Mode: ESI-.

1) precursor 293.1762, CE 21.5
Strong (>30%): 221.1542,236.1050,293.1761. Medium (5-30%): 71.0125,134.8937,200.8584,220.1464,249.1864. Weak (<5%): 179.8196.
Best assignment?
Fragments: 249.1864 C16H25O2-, 221.1542 C14H21O2-. Ion formula C17H25O4-; adduct and structure open. Estimated probability 1.00. It comes off at 4.7 min.

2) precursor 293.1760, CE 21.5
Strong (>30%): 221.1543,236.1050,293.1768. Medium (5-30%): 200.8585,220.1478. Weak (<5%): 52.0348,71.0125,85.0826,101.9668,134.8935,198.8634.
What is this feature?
Likely formula C17H26O4 ([M-H]-, ion C17H25O4-). Estimated probability 0.97. It comes off at 5.7 min.
Structure candidates for C17H26O4 [M-H]-, most likely first: 36% CC(C)(C)C1=CC(O)(CCC(=O)O)C=C(C(C)(C)C)C1=O; 4% CCOC(=O)C1=CC(O)(C(C)(C)C)C(=O)C(C(C)(C)C)=C1; 4% (3,5-ditert-butyl-4-hydroxyphenyl) 3-hydroxypropanoate, CC(C)(C)c1cc(OC(=O)CCO)cc(C(C)(C)C)c1O; 56% none of these

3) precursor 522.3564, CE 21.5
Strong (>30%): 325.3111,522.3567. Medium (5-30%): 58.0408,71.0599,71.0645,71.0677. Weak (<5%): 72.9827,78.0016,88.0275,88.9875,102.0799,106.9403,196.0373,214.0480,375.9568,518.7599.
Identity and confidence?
Assigned ions: 325.3111 C21H41O2-, 214.0480 C5H13NO6P-, 196.0373 C5H11NO5P-. LPE 21:0, C26H54NO7P, [M-H]-; lysophosphatidylethanolamine by its class-specific fragments. It comes off at 8.2 min.

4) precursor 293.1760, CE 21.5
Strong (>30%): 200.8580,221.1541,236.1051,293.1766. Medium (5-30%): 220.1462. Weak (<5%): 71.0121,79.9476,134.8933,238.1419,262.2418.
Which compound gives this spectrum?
Likely formula C17H26O4 ([M-H]-, ion C17H25O4-). Estimated probability 0.97. It comes off at 6.0 min.
Structure candidates for C17H26O4 [M-H]-, most likely first: 36% CC(C)(C)C1=CC(O)(CCC(=O)O)C=C(C(C)(C)C)C1=O; 4% CCOC(=O)C1=CC(O)(C(C)(C)C)C(=O)C(C(C)(C)C)=C1; 4% (3,5-ditert-butyl-4-hydroxyphenyl) 3-hydroxypropanoate, CC(C)(C)c1cc(OC(=O)CCO)cc(C(C)(C)C)c1O; 56% none of these

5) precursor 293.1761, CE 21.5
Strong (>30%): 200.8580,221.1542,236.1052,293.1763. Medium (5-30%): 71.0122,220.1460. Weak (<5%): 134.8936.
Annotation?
Likely formula C17H26O4 ([M-H]-, ion C17H25O4-). Estimated probability 0.98. It comes off at 4.9 min.
Structure candidates for C17H26O4 [M-H]-, most likely first: 36% CC(C)(C)C1=CC(O)(CCC(=O)O)C=C(C(C)(C)C)C1=O; 4% CCOC(=O)C1=CC(O)(C(C)(C)C)C(=O)C(C(C)(C)C)=C1; 4% (3,5-ditert-butyl-4-hydroxyphenyl) 3-hydroxypropanoate, CC(C)(C)c1cc(OC(=O)CCO)cc(C(C)(C)C)c1O; 56% none of these

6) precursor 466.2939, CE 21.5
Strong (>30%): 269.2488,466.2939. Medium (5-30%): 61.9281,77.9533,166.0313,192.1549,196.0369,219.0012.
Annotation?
[M-H]- of LPE 17:0, C22H46NO7P (rule-based lipid annotation). It comes off at 4.1 min.

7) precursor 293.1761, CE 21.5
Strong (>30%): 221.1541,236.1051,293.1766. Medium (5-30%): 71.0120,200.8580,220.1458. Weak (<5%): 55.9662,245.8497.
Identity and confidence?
Likely formula C17H26O4 ([M-H]-, ion C17H25O4-). Estimated probability 0.98. It comes off at 7.6 min.
Structure candidates for C17H26O4 [M-H]-, most likely first: 37% CC(C)(C)C1=CC(O)(CCC(=O)O)C=C(C(C)(C)C)C1=O; 4% CCOC(=O)C1=CC(O)(C(C)(C)C)C(=O)C(C(C)(C)C)=C1; 4% (3,5-ditert-butyl-4-hydroxyphenyl) 3-hydroxypropanoate, CC(C)(C)c1cc(OC(=O)CCO)cc(C(C)(C)C)c1O; 55% none of these

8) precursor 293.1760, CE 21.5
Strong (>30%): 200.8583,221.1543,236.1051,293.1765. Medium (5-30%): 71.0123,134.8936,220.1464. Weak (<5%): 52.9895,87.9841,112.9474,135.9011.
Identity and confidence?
Likely formula C17H26O4 ([M-H]-, ion C17H25O4-). Estimated probability 0.97. It comes off at 4.5 min.
Structure candidates for C17H26O4 [M-H]-, most likely first: 36% CC(C)(C)C1=CC(O)(CCC(=O)O)C=C(C(C)(C)C)C1=O; 4% CCOC(=O)C1=CC(O)(C(C)(C)C)C(=O)C(C(C)(C)C)=C1; 4% (3,5-ditert-butyl-4-hydroxyphenyl) 3-hydroxypropanoate, CC(C)(C)c1cc(OC(=O)CCO)cc(C(C)(C)C)c1O; 56% none of these

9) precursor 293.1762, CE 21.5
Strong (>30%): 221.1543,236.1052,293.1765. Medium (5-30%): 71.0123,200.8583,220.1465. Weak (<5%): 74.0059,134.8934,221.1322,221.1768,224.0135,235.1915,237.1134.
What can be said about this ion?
Ion formula C17H25O4-; adduct and structure open. Estimated probability 1.00. It comes off at 3.6 min.

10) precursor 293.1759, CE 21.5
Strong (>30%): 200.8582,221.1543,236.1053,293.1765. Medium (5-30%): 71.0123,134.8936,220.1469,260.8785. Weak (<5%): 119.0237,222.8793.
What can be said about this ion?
Likely formula C17H26O4 ([M-H]-, ion C17H25O4-). Estimated probability 0.98. It comes off at 7.8 min.
Structure candidates for C17H26O4 [M-H]-, most likely first: 36% CC(C)(C)C1=CC(O)(CCC(=O)O)C=C(C(C)(C)C)C1=O; 4% CCOC(=O)C1=CC(O)(C(C)(C)C)C(=O)C(C(C)(C)C)=C1; 4% (3,5-ditert-butyl-4-hydroxyphenyl) 3-hydroxypropanoate, CC(C)(C)c1cc(OC(=O)CCO)cc(C(C)(C)C)c1O; 56% none of these

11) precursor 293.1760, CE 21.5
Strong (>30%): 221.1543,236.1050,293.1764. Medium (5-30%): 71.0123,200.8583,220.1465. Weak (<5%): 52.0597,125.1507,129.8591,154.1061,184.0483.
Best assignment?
Likely formula C17H26O4 ([M-H]-, ion C17H25O4-). Estimated probability 0.98. It comes off at 6.8 min.
Structure candidates for C17H26O4 [M-H]-, most likely first: 36% CC(C)(C)C1=CC(O)(CCC(=O)O)C=C(C(C)(C)C)C1=O; 4% CCOC(=O)C1=CC(O)(C(C)(C)C)C(=O)C(C(C)(C)C)=C1; 4% (3,5-ditert-butyl-4-hydroxyphenyl) 3-hydroxypropanoate, CC(C)(C)c1cc(OC(=O)CCO)cc(C(C)(C)C)c1O; 56% none of these

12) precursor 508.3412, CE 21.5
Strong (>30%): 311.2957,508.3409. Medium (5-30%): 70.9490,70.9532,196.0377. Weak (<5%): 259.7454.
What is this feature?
Fragments: 311.2957 C20H39O2-, 196.0377 C5H11NO5P-. lysophosphatidylethanolamine; LPE 20:0; C25H52NO7P; [M-H]-. It comes off at 7.3 min.

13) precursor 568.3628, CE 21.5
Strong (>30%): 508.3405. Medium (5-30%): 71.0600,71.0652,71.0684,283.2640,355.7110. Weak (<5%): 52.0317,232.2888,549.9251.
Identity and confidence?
Fragments: 508.3405 C25H51NO7P-, 283.2640 C18H35O2-. LPC 18:0, C26H54NO7P, [M+HCOO]-; lysophosphatidylcholine by its class-specific fragments. It comes off at 4.5 min.

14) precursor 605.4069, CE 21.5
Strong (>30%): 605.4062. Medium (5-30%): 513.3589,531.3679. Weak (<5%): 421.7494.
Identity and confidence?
Peaks explained: 531.3679 C32H51O6-, 513.3589 C32H49O5-. Ion formula C35H57O8-; adduct and structure open. Estimated probability 0.98. It comes off at 7.8 min.

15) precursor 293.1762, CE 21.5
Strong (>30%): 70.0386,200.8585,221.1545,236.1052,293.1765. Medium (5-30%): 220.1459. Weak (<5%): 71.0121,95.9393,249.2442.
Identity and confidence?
Likely formula C17H26O4 ([M-H]-, ion C17H25O4-). Estimated probability 0.95. It comes off at 5.1 min.
Structure candidates for C17H26O4 [M-H]-, most likely first: 36% CC(C)(C)C1=CC(O)(CCC(=O)O)C=C(C(C)(C)C)C1=O; 4% CCOC(=O)C1=CC(O)(C(C)(C)C)C(=O)C(C(C)(C)C)=C1; 4% (3,5-ditert-butyl-4-hydroxyphenyl) 3-hydroxypropanoate, CC(C)(C)c1cc(OC(=O)CCO)cc(C(C)(C)C)c1O; 56% none of these

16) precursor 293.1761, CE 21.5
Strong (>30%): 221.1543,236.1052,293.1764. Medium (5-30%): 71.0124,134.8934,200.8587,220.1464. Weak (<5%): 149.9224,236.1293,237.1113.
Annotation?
Likely formula C17H26O4 ([M-H]-, ion C17H25O4-). Estimated probability 0.97. It comes off at 3.7 min.
Structure candidates for C17H26O4 [M-H]-, most likely first: 36% CC(C)(C)C1=CC(O)(CCC(=O)O)C=C(C(C)(C)C)C1=O; 4% CCOC(=O)C1=CC(O)(C(C)(C)C)C(=O)C(C(C)(C)C)=C1; 4% (3,5-ditert-butyl-4-hydroxyphenyl) 3-hydroxypropanoate, CC(C)(C)c1cc(OC(=O)CCO)cc(C(C)(C)C)c1O; 56% none of these

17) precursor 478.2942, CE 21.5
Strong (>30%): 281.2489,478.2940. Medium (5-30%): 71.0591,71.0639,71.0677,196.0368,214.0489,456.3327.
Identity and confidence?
Fragment formulas: 281.2489 C18H33O2-, 214.0489 C5H13NO6P-. Lipid: LPE 18:1 (C23H46NO7P, [M-H]-). It comes off at 3.4 min.

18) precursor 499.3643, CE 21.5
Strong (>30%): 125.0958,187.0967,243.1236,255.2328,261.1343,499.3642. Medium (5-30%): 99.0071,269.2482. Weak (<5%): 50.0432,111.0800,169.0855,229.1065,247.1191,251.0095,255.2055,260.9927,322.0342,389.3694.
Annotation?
Fragments: 255.2328 C16H31O2-, 243.1236 C12H19O5-. Ion formula C28H51O7-; adduct and structure open. Class: Glycerolipids. Estimated probability 1.00. It comes off at 7.2 min.

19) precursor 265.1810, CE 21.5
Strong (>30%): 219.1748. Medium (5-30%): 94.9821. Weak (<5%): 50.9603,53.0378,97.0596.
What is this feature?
Ion formula C16H25O3-; adduct and structure open. Estimated probability 0.99. It comes off at 3.4 min.

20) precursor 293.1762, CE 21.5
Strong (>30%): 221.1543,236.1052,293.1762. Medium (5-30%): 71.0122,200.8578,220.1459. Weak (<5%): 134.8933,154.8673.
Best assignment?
Likely formula C17H26O4 ([M-H]-, ion C17H25O4-). Estimated probability 0.98. It comes off at 4.3 min.
Structure candidates for C17H26O4 [M-H]-, most likely first: 37% CC(C)(C)C1=CC(O)(CCC(=O)O)C=C(C(C)(C)C)C1=O; 4% CCOC(=O)C1=CC(O)(C(C)(C)C)C(=O)C(C(C)(C)C)=C1; 4% (3,5-ditert-butyl-4-hydroxyphenyl) 3-hydroxypropanoate, CC(C)(C)c1cc(OC(=O)CCO)cc(C(C)(C)C)c1O; 55% none of these

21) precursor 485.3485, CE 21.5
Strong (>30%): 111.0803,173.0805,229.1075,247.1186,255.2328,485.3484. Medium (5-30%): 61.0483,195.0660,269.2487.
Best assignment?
Fragment formulas: 255.2328 C16H31O2-, 247.1186 C11H19O6-, 229.1075 C11H17O5-. Ion formula C27H49O7-; adduct and structure open. Estimated probability 0.99. It comes off at 6.7 min.

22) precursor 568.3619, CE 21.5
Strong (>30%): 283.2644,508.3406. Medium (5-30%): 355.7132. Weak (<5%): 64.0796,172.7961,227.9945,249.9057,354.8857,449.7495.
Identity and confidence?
Lipid: LPC 18:0 (C26H54NO7P, [M+HCOO]-). It comes off at 4.7 min.

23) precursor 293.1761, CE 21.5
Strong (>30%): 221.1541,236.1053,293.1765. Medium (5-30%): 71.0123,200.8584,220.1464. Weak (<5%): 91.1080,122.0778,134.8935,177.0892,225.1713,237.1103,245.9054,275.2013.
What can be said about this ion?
Likely formula C17H26O4 ([M-H]-, ion C17H25O4-). Estimated probability 0.97. It comes off at 4.1 min.
Structure candidates for C17H26O4 [M-H]-, most likely first: 36% CC(C)(C)C1=CC(O)(CCC(=O)O)C=C(C(C)(C)C)C1=O; 4% CCOC(=O)C1=CC(O)(C(C)(C)C)C(=O)C(C(C)(C)C)=C1; 4% (3,5-ditert-butyl-4-hydroxyphenyl) 3-hydroxypropanoate, CC(C)(C)c1cc(OC(=O)CCO)cc(C(C)(C)C)c1O; 56% none of these

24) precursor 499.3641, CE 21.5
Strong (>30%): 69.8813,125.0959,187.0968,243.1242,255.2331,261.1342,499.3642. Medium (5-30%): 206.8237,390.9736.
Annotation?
Main product ions: 261.1342 C12H21O6-, 255.2331 C16H31O2-, 243.1242 C12H19O5-, 187.0968 C9H15O4-. Ion formula C28H51O7-; adduct and structure open. Estimated probability 1.00. It comes off at 6.9 min.

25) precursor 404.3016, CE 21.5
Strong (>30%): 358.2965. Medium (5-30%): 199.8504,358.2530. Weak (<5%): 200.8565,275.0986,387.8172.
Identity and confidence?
Ion formula C21H42NO6-; adduct and structure open. Estimated probability 0.95. It comes off at 3.9 min.

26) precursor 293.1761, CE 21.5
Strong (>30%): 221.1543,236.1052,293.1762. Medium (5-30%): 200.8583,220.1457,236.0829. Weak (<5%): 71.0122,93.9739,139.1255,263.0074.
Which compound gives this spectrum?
Likely formula C17H26O4 ([M-H]-, ion C17H25O4-). Estimated probability 0.98. It comes off at 6.6 min.
Structure candidates for C17H26O4 [M-H]-, most likely first: 36% CC(C)(C)C1=CC(O)(CCC(=O)O)C=C(C(C)(C)C)C1=O; 4% CCOC(=O)C1=CC(O)(C(C)(C)C)C(=O)C(C(C)(C)C)=C1; 4% (3,5-ditert-butyl-4-hydroxyphenyl) 3-hydroxypropanoate, CC(C)(C)c1cc(OC(=O)CCO)cc(C(C)(C)C)c1O; 56% none of these

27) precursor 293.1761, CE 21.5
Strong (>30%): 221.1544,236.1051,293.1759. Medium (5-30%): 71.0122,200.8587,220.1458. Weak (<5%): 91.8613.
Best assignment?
Likely formula C17H26O4 ([M-H]-, ion C17H25O4-). Estimated probability 0.99. It comes off at 5.3 min.
Structure candidates for C17H26O4 [M-H]-, most likely first: 37% CC(C)(C)C1=CC(O)(CCC(=O)O)C=C(C(C)(C)C)C1=O; 4% CCOC(=O)C1=CC(O)(C(C)(C)C)C(=O)C(C(C)(C)C)=C1; 4% (3,5-ditert-butyl-4-hydroxyphenyl) 3-hydroxypropanoate, CC(C)(C)c1cc(OC(=O)CCO)cc(C(C)(C)C)c1O; 55% none of these

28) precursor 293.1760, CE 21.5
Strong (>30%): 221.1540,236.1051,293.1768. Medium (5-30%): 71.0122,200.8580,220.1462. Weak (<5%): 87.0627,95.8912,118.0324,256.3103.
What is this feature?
Likely formula C17H26O4 ([M-H]-, ion C17H25O4-). Estimated probability 0.98. It comes off at 5.5 min.
Structure candidates for C17H26O4 [M-H]-, most likely first: 37% CC(C)(C)C1=CC(O)(CCC(=O)O)C=C(C(C)(C)C)C1=O; 4% CCOC(=O)C1=CC(O)(C(C)(C)C)C(=O)C(C(C)(C)C)=C1; 4% (3,5-ditert-butyl-4-hydroxyphenyl) 3-hydroxypropanoate, CC(C)(C)c1cc(OC(=O)CCO)cc(C(C)(C)C)c1O; 55% none of these

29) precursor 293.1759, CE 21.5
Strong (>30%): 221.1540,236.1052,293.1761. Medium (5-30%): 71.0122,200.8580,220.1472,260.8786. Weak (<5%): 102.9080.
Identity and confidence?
Likely formula C17H26O4 ([M-H]-, ion C17H25O4-). Estimated probability 0.99. It comes off at 8.2 min.
Structure candidates for C17H26O4 [M-H]-, most likely first: 37% CC(C)(C)C1=CC(O)(CCC(=O)O)C=C(C(C)(C)C)C1=O; 4% CCOC(=O)C1=CC(O)(C(C)(C)C)C(=O)C(C(C)(C)C)=C1; 4% (3,5-ditert-butyl-4-hydroxyphenyl) 3-hydroxypropanoate, CC(C)(C)c1cc(OC(=O)CCO)cc(C(C)(C)C)c1O; 55% none of these

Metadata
Organism or sample type: Solanum lycopersicum
MS platform: Thermo Q Exactive Plus Orbitrap
Treatment: control (no waterlogging)
Strain: Moneymaker
Material: roots
Method: C30 reversed phase, negative mode
Extract: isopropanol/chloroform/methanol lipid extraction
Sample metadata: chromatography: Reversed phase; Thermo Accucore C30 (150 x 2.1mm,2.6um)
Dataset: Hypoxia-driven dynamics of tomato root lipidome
